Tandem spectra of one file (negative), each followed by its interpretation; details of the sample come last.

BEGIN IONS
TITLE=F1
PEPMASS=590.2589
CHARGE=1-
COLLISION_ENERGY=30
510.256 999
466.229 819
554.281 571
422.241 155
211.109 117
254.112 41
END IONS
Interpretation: Ion C25H41ClN5O9-, likely [M+Cl]- of C25H41N5O9; structure open. This ion alone may not settle the call. Confidence 0.91. Retention 199 s.
Fragment ions: m/z 211.109 C10H15N2O3- | m/z 466.229 C21H32N5O7- | m/z 510.256 C23H36N5O8- loss of C2H5ClO | m/z 554.281 C25H40N5O9- loss of HCl

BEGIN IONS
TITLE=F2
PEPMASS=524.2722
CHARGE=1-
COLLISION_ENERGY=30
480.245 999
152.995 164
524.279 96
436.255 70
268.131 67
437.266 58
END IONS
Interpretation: Ion C24H38N5O8-, likely [M-H]- of C24H39N5O8; structure open. Confidence 0.96. Retention 201 s.
Fragment ions: m/z 436.255 C21H34N5O5- loss of C3H4O3 | m/z 437.266 C23H37N2O6- loss of CHN3O2 | m/z 480.245 C22H34N5O7- loss of C2H4O

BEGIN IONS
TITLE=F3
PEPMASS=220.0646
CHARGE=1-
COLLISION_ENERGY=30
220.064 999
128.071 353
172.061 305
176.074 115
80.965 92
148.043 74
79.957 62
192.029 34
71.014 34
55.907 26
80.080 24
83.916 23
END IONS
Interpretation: Ion C8H14NO4S-, likely [M-H]- of C8H15NO4S; structure open. Confidence 0.97. Retention 200 s.
Fragment ions: m/z 71.014 C3H3O2- | m/z 80.965 HO3S- | m/z 128.071 C6H10NO2- loss of C2H4O2S | m/z 148.043 C5H10NO2S- loss of C3H4O2 | m/z 172.061 C7H10NO4- loss of CH4S | m/z 176.074 C7H14NO2S- loss of CO2 | m/z 220.064 precursor
Chance of each structure for C8H15NO4S [M-H]-: N-lactoyl-Methionine, CSCCC(NC(=O)C(C)O)C(=O)O, p=0.13 | 2-(1-carboxyethylamino)-4-methylsulfanylbutanoic acid, CSCCC(NC(C)C(=O)O)C(=O)O, p=0.10 | none of these, p=0.77

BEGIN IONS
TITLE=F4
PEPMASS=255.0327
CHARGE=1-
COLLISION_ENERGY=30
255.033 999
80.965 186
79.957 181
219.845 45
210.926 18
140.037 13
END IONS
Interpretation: Ion C11H11O5S-, likely [M-H]- of C11H12O5S; structure open. Confidence 0.73. Retention 199 s.
Fragment ions: m/z 80.965 HO3S- | m/z 255.033 precursor
Chance of each structure for C11H12O5S [M-H]-: 1,4-dihydroxy-2-methyl-3H-naphthalene-2-sulfonic acid, CC1(S(=O)(=O)O)CC(O)=c2ccccc2=C1O, p=0.05 | 2-methoxycarbonyl-3-phenylprop-2-ene-1-sulfonic acid, COC(=O)C(=Cc1ccccc1)CS(=O)(=O)O, p=0.04 | O=S(=O)(O)C1=COC=C(CC2=CC=CCC2)O1, p=0.03 | none of these, p=0.88

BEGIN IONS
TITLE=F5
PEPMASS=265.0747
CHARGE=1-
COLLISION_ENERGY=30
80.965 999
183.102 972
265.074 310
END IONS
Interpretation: Composition C10H17O6S-; not identified further. Confidence 0.99. Retention 199 s.
Fragment ions: m/z 80.965 HO3S- | m/z 183.102 C10H15O3- loss of H2O3S | m/z 265.074 precursor

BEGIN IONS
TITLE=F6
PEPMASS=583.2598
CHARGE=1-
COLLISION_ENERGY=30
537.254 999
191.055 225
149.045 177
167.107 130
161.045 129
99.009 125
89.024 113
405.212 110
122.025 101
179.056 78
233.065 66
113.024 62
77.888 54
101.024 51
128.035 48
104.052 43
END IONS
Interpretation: Composition C25H43O15-; not identified further. Confidence 0.99. Retention 196 s.
Fragment ions: m/z 89.024 C3H5O3- | m/z 99.009 C4H3O3- | m/z 101.024 C4H5O3- | m/z 113.024 C5H5O3- | m/z 149.045 C5H9O5- | m/z 161.045 C6H9O5- | m/z 167.107 C10H15O2- | m/z 179.056 C6H11O6- | m/z 405.212 C19H33O9- | m/z 537.254 C24H41O13- loss of CH2O2

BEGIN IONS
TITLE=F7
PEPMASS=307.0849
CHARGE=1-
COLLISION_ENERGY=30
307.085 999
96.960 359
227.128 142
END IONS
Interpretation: Ion C12H19O7S-, likely [M-H]- of C12H20O7S; structure open. Confidence 1.00. Retention 200 s.
Fragment ions: m/z 96.960 HO4S- | m/z 227.128 C12H19O4- loss of SO3 | m/z 307.085 precursor

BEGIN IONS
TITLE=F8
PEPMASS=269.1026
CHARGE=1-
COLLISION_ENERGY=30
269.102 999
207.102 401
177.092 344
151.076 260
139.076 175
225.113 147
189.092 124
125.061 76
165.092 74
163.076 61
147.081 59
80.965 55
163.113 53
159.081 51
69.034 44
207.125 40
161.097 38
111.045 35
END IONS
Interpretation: Ion C13H17O6-, likely [M-H]- of C13H18O6; structure open. Confidence 0.98. Retention 197 s.
Fragment ions: m/z 69.034 C4H5O- | m/z 111.045 C6H7O2- | m/z 125.061 C7H9O2- | m/z 139.076 C8H11O2- | m/z 147.081 C10H11O- | m/z 151.076 C9H11O2- | m/z 159.081 C11H11O- | m/z 161.097 C11H13O- | m/z 163.076 C10H11O2- | m/z 163.113 C11H15O- | m/z 165.092 C10H13O2- | m/z 177.092 C11H13O2- loss of C2H4O4 | m/z 189.092 C12H13O2- loss of CH4O4 | m/z 207.102 C12H15O3- loss of CH2O3 | m/z 225.113 C12H17O4- loss of CO2 | m/z 269.102 precursor

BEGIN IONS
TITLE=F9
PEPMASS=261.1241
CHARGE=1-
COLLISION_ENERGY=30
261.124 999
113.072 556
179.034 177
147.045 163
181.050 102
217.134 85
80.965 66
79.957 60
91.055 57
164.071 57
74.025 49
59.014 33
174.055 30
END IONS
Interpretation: Composition C14H17N2O3-; not identified further. Confidence 1.00. Retention 196 s.
Fragment ions: m/z 59.014 C2H3O2- | m/z 74.025 C2H4NO2- | m/z 91.055 C7H7- | m/z 113.072 C5H9N2O- | m/z 147.045 C9H7O2- | m/z 164.071 C9H10NO2- loss of C5H7NO | m/z 217.134 C13H17N2O- loss of CO2 | m/z 261.124 precursor

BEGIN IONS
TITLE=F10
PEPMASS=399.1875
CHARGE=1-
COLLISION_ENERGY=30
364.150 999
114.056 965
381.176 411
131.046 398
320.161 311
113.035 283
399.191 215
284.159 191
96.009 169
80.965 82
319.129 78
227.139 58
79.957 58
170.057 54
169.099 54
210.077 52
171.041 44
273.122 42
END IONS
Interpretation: Ion C17H27N4O7-, likely [M-H]- of C17H28N4O7; structure open. Likely class: Polypeptides. Confidence 1.00. Retention 201 s.
Fragment ions: m/z 96.009 C4H2NO2- | m/z 113.035 C4H5N2O2- | m/z 114.056 C5H8NO2- | m/z 131.046 C4H7N2O3- | m/z 169.099 C8H13N2O2- | m/z 170.057 C6H8N3O3- | m/z 171.041 C6H7N2O4- | m/z 210.077 C10H12NO4- | m/z 319.129 C16H19N2O5- loss of CH8N2O2 | m/z 320.161 C16H22N3O4- loss of CH5NO3 | m/z 364.150 C17H22N3O6- loss of H2O + NH3 | m/z 381.176 C17H25N4O6- loss of H2O | m/z 399.191 precursor
Chance of each structure for C17H28N4O7 [M-H]-: CCC(C)C(NC(=O)CNC(=O)C(N)CC(=O)O)C(=O)N1CCCC1C(=O)O (in silico), p=0.09 | CC(C)CC(NC(=O)CNC(=O)C(N)CC(=O)O)C(=O)N1CCCC1C(=O)O (in silico), p=0.07 | none of these, p=0.84

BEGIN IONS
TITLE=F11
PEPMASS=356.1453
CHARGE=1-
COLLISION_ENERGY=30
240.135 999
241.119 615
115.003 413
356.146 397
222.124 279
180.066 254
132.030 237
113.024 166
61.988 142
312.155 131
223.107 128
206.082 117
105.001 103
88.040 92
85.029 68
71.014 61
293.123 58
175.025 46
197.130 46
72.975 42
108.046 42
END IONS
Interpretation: Composition C15H22N3O7-; not identified further. Confidence 0.99. Retention 199 s.
Fragment ions: m/z 71.014 C3H3O2- | m/z 85.029 C4H5O2- | m/z 88.040 C3H6NO2- | m/z 108.046 C6H6NO- | m/z 113.024 C5H5O3- | m/z 115.003 C4H3O4- | m/z 132.030 C4H6NO4- | m/z 175.025 C6H7O6- | m/z 180.066 C9H10NO3- | m/z 197.130 C10H17N2O2- | m/z 206.082 C11H12NO3- | m/z 222.124 C11H16N3O2- | m/z 223.107 C11H15N2O3- | m/z 240.135 C11H18N3O3- | m/z 241.119 C11H17N2O4- | m/z 312.155 C14H22N3O5- loss of CO2 | m/z 356.146 precursor

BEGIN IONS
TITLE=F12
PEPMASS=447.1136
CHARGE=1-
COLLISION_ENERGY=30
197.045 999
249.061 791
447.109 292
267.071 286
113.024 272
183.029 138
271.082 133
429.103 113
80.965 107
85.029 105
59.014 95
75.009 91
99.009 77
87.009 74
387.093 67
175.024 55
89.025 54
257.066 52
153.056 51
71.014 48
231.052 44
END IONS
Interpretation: Composition C18H23O13-; not identified further. Confidence 1.00. Retention 200 s.
Fragment ions: m/z 59.014 C2H3O2- | m/z 71.014 C3H3O2- | m/z 75.009 C2H3O3- | m/z 85.029 C4H5O2- | m/z 87.009 C3H3O3- | m/z 89.025 C3H5O3- | m/z 99.009 C4H3O3- | m/z 113.024 C5H5O3- | m/z 153.056 C8H9O3- | m/z 175.024 C6H7O6- | m/z 183.029 C8H7O5- | m/z 197.045 C9H9O5- | m/z 249.061 C9H13O8- | m/z 257.066 C11H13O7- | m/z 267.071 C9H15O9- | m/z 271.082 C12H15O7- | m/z 387.093 C16H19O11- loss of C2H4O2 | m/z 429.103 C18H21O12- loss of H2O | m/z 447.109 precursor

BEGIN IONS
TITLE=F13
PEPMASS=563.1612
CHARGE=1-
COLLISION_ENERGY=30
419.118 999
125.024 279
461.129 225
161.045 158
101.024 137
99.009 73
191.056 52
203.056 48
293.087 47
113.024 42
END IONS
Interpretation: Ion C23H31O16-, likely [M-H]- of C23H32O16; structure open. Confidence 0.97. Retention 196 s.
Fragment ions: m/z 99.009 C4H3O3- | m/z 101.024 C4H5O3- | m/z 113.024 C5H5O3- | m/z 125.024 C6H5O3- | m/z 161.045 C6H9O5- | m/z 191.056 C7H11O6- | m/z 203.056 C8H11O6- | m/z 293.087 C11H17O9- | m/z 419.118 C17H23O12- | m/z 461.129 C19H25O13-
Chance of each structure for C23H32O16 [M-H]-: Cc1occc(=O)c1OC1OC(COC(=O)CC(C)(O)CC(=O)O)C(O)C(O)C1OC1OCC(O)(CO)C1O, p=0.44 | none of these, p=0.56

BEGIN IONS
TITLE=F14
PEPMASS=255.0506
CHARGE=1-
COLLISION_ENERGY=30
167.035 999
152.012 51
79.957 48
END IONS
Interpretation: Ion C11H11O7-, likely [M-H]- of C11H12O7; structure open. Confidence 0.97. Retention 196 s.
Fragment ions: m/z 167.035 C8H7O4- loss of C3H4O3

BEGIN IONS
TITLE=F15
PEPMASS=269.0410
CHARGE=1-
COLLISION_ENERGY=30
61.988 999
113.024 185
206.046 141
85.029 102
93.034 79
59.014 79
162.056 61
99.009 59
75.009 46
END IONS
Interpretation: Composition C10H9N2O7-; not identified further. Confidence 0.98. Retention 201 s.
Fragment ions: m/z 59.014 C2H3O2- | m/z 75.009 C2H3O3- | m/z 85.029 C4H5O2- | m/z 93.034 C6H5O- | m/z 99.009 C4H3O3- | m/z 113.024 C5H5O3- | m/z 162.056 C9H8NO2-

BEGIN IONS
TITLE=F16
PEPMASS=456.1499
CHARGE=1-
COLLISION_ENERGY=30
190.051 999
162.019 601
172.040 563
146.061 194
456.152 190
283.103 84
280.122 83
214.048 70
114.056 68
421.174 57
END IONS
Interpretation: Tentative composition C20H26NO11-. Confidence 0.79. Retention 197 s.
Fragment ions: m/z 114.056 C5H8NO2- | m/z 146.061 C9H8NO- | m/z 172.040 C10H6NO2- | m/z 190.051 C10H8NO3- | m/z 283.103 C10H19O9- | m/z 456.152 precursor

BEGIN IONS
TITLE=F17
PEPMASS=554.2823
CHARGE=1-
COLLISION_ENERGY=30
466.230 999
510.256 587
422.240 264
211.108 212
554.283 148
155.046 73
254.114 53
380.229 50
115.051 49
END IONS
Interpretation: Ion C25H40N5O9-, likely [M-H]- of C25H41N5O9; structure open. Confidence 0.98. Retention 199 s.
Fragment ions: m/z 115.051 C4H7N2O2- | m/z 155.046 C6H7N2O3- | m/z 211.108 C10H15N2O3- | m/z 254.114 C11H16N3O4- | m/z 380.229 C18H30N5O4- | m/z 422.240 C20H32N5O5- | m/z 466.230 C21H32N5O7- loss of C4H8O2 | m/z 510.256 C23H36N5O8- loss of C2H4O | m/z 554.283 precursor
Chance of each structure for C25H41N5O9 [M-H]-: CC(=O)NC(C(=O)NC(C(=O)NC(C(=O)N1CCCC1C(=O)N1CCCC1C(=O)O)C(C)C)C(C)O)C(C)O (in silico), p=0.20 | none of these, p=0.80

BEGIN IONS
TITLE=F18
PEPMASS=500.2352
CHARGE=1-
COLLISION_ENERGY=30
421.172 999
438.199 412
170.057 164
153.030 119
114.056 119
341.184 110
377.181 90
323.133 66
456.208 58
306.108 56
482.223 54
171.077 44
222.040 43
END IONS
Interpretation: Ion C21H34N5O9-, likely [M-H]- of C21H35N5O9; structure open. Confidence 0.98. Retention 197 s.
Fragment ions: m/z 114.056 C5H8NO2- | m/z 153.030 C6H5N2O3- | m/z 170.057 C6H8N3O3- | m/z 171.077 C7H11N2O3- | m/z 222.040 C10H8NO5- | m/z 306.108 C14H16N3O5- | m/z 323.133 C13H23O9- | m/z 341.184 C17H27NO6-• | m/z 377.181 C17H29O9- | m/z 421.172 C19H25N4O7- loss of C2H9NO2 | m/z 438.199 C19H28N5O7- loss of C2H6O2 | m/z 456.208 C19H30N5O8- loss of C2H4O

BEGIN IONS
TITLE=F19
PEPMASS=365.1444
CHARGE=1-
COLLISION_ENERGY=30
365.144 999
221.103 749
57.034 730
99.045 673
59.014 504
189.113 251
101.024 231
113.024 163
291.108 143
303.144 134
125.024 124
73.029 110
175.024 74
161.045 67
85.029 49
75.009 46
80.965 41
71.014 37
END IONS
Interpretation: Composition C15H25O10-; not identified further. Confidence 1.00. Retention 199 s.
Fragment ions: m/z 57.034 C3H5O- | m/z 59.014 C2H3O2- | m/z 71.014 C3H3O2- | m/z 73.029 C3H5O2- | m/z 75.009 C2H3O3- | m/z 85.029 C4H5O2- | m/z 99.045 C5H7O2- | m/z 101.024 C4H5O3- | m/z 113.024 C5H5O3- | m/z 125.024 C6H5O3- | m/z 161.045 C6H9O5- | m/z 175.024 C6H7O6- | m/z 189.113 C9H17O4- | m/z 221.103 C9H17O6- | m/z 291.108 C12H19O8- loss of C3H6O2 | m/z 303.144 C14H23O7- loss of CH2O3 | m/z 365.144 precursor

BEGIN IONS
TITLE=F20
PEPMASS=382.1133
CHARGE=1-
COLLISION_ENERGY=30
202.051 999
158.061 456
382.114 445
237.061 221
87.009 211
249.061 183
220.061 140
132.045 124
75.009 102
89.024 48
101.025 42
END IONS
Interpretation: Ion C17H20NO9-, likely [M-H]- of C17H21NO9; structure open. Confidence 0.97. Retention 200 s.
Fragment ions: m/z 75.009 C2H3O3- | m/z 87.009 C3H3O3- | m/z 89.024 C3H5O3- | m/z 101.025 C4H5O3- | m/z 132.045 C8H6NO- | m/z 158.061 C10H8NO- | m/z 202.051 C11H8NO3- | m/z 220.061 C11H10NO4- | m/z 237.061 C8H13O8- | m/z 249.061 C9H13O8- | m/z 382.114 precursor
Chance of each structure for C17H21NO9 [M-H]-: O=C(O)C(Cc1c[nH]c2ccc(O)cc12)OC1OC(CO)C(O)C(O)C1O (in silico), p=0.09 | O=C(O)C(CC1C(=O)Nc2ccccc21)OC1OC(CO)C(O)C(O)C1O (in silico), p=0.03 | none of these, p=0.88

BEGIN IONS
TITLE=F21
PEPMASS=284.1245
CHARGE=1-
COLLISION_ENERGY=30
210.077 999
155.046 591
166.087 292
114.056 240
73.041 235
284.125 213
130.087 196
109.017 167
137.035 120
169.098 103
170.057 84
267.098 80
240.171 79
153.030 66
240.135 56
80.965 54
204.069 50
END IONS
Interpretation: Tentative composition C12H18N3O5-. Confidence 0.51. Retention 198 s.
Fragment ions: m/z 73.041 C2H5N2O- | m/z 109.017 C5H3NO2-• | m/z 114.056 C5H8NO2- | m/z 130.087 C6H12NO2- | m/z 137.035 C6H5N2O2- | m/z 153.030 C6H5N2O3- | m/z 155.046 C6H7N2O3- | m/z 166.087 C9H12NO2- | m/z 169.098 C8H13N2O2- | m/z 170.057 C6H8N3O3- | m/z 210.077 C10H12NO4- loss of C2H6N2O | m/z 240.135 C11H18N3O3- loss of CO2 | m/z 267.098 C12H15N2O5- loss of NH3 | m/z 284.125 precursor

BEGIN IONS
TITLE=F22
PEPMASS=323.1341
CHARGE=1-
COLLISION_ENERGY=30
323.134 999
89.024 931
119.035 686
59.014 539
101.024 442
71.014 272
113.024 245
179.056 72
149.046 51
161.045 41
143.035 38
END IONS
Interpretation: Composition C13H23O9-; not identified further. Confidence 1.00. Retention 197 s.
Fragment ions: m/z 59.014 C2H3O2- | m/z 71.014 C3H3O2- | m/z 89.024 C3H5O3- | m/z 101.024 C4H5O3- | m/z 113.024 C5H5O3- | m/z 119.035 C4H7O4- | m/z 143.035 C6H7O4- | m/z 149.046 C5H9O5- | m/z 161.045 C6H9O5- | m/z 179.056 C6H11O6- | m/z 323.134 precursor

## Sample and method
Sample origin: Mus musculus
Instrument: Thermo Orbitrap Exploris 120
Study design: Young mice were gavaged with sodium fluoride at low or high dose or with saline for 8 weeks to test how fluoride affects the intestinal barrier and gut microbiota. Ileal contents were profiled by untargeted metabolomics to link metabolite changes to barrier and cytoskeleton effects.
Sample metadata: dose: 12 mg/kg; treatment: sodium fluoride (gavage); time: 8 weeks; material: ileal contents; strain: C57BL/6J; extract: 80% methanol-water
Dataset: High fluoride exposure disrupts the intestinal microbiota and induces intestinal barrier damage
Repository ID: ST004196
